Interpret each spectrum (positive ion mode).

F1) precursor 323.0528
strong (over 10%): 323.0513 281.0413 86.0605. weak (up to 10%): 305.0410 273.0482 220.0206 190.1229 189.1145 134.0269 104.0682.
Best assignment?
Ion C16H12NaO6+, likely [M+Na]+ of C16H12O6; structure open. This ion alone may not settle the call. RT 28.0 min.
Fragment ions: m/z 281.0413 C14H10NaO5+; m/z 305.0410 C16H10NaO5+; m/z 323.0513 precursor

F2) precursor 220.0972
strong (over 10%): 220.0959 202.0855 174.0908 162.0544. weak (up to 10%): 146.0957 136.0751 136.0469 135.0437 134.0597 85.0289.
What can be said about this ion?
Ion formula C12H14NO3+; adduct and structure open. RT 28.0 min.
Fragment ions: m/z 85.0289 C4H5O2+; m/z 136.0751 C8H10NO+; m/z 146.0957 C10H12N+; m/z 162.0544 C9H8NO2+; m/z 174.0908 C11H12NO+; m/z 202.0855 C12H12NO2+; m/z 220.0959 precursor

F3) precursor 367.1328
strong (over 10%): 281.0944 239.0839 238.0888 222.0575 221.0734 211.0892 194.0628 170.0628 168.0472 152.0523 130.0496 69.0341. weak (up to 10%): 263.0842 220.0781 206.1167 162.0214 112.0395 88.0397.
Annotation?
Ion C17H23N2O5S+, likely [M+H]+ of C17H22N2O5S; structure open. Class: Carboxylic acids and derivatives. RT 28.0 min.
Fragment ions: m/z 69.0341 C4H5O+; m/z 130.0496 C5H8NO3+; m/z 152.0523 C8H10NS+; m/z 168.0472 C8H10NOS+; m/z 170.0628 C8H12NOS+; m/z 194.0628 C10H12NOS+; m/z 206.1167 C12H16NO2+; m/z 211.0892 C10H15N2OS+; m/z 221.0734 C11H13N2OS+; m/z 222.0575 C11H12NO2S+; m/z 238.0888 C12H16NO2S+; m/z 239.0839 C11H15N2O2S+; m/z 263.0842 C13H15N2O2S+; m/z 281.0944 C13H17N2O3S+

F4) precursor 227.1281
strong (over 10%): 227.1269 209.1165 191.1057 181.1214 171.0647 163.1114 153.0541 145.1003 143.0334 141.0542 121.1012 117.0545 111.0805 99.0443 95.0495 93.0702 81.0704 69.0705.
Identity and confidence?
Ion C12H19O4+, likely [M+H]+ of C12H18O4; structure open. RT 28.1 min.
Fragment ions: m/z 69.0705 C5H9+; m/z 81.0704 C6H9+; m/z 93.0702 C7H9+; m/z 95.0495 C6H7O+; m/z 99.0443 C5H7O2+; m/z 111.0805 C7H11O+; m/z 117.0545 C5H9O3+; m/z 121.1012 C9H13+; m/z 141.0542 C7H9O3+; m/z 143.0334 C6H7O4+; m/z 145.1003 C11H13+; m/z 153.0541 C8H9O3+; m/z 163.1114 C11H15O+; m/z 171.0647 C8H11O4+; m/z 181.1214 C11H17O2+; m/z 191.1057 C12H15O2+; m/z 209.1165 C12H17O3+; m/z 227.1269 precursor

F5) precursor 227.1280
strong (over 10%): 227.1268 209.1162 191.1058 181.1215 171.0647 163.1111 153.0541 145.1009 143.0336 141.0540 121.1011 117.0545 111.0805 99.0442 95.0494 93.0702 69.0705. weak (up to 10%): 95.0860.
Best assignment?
Ion C12H19O4+, likely [M+H]+ of C12H18O4; structure open. RT 28.0 min.
Fragment ions: m/z 69.0705 C5H9+; m/z 93.0702 C7H9+; m/z 95.0494 C6H7O+; m/z 95.0860 C7H11+; m/z 99.0442 C5H7O2+; m/z 111.0805 C7H11O+; m/z 117.0545 C5H9O3+; m/z 121.1011 C9H13+; m/z 141.0540 C7H9O3+; m/z 143.0336 C6H7O4+; m/z 145.1009 C11H13+; m/z 153.0541 C8H9O3+; m/z 163.1111 C11H15O+; m/z 171.0647 C8H11O4+; m/z 181.1215 C11H17O2+; m/z 191.1058 C12H15O2+; m/z 209.1162 C12H17O3+; m/z 227.1268 precursor

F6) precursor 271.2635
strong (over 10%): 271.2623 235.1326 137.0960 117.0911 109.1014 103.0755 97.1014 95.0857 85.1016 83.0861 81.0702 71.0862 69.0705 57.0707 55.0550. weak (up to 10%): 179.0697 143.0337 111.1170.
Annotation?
Ion C17H35O2+, likely [M+H]+ of C17H34O2; structure open. RT 28.0 min.
Fragment ions: m/z 55.0550 C4H7+; m/z 57.0707 C4H9+; m/z 69.0705 C5H9+; m/z 71.0862 C5H11+; m/z 81.0702 C6H9+; m/z 83.0861 C6H11+; m/z 85.1016 C6H13+; m/z 95.0857 C7H11+; m/z 97.1014 C7H13+; m/z 103.0755 C5H11O2+; m/z 109.1014 C8H13+; m/z 111.1170 C8H15+; m/z 117.0911 C6H13O2+; m/z 271.2623 precursor
Ranked candidates for C17H34O2 [M+H]+: Methyl hexadecanoate, CCCCCCCCCCCCCCCC(=O)OC: 0.37; something else: 0.63

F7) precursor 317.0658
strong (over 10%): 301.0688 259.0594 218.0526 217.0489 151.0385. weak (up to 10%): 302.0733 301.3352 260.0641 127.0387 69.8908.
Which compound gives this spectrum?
Ion formula C16H13O7+; adduct and structure open. RT 28.0 min.
Fragment ions: m/z 127.0387 C6H7O3+; m/z 151.0385 C8H7O3+; m/z 217.0489 C12H9O4+; m/z 259.0594 C14H11O5+

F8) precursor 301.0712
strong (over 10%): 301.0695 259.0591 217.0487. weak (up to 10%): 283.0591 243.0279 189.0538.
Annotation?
Ion formula C16H13O6+; adduct and structure open. RT 28.0 min.
Fragment ions: m/z 189.0538 C11H9O3+; m/z 217.0487 C12H9O4+; m/z 259.0591 C14H11O5+; m/z 283.0591 C16H11O5+; m/z 301.0695 precursor

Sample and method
Organism or sample type: Streptomyces coelicolor
Instrument: Diones UltiMate 3000
Preparation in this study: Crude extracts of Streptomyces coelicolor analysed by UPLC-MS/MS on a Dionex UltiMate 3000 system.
Title: Streptomyces data August 2019
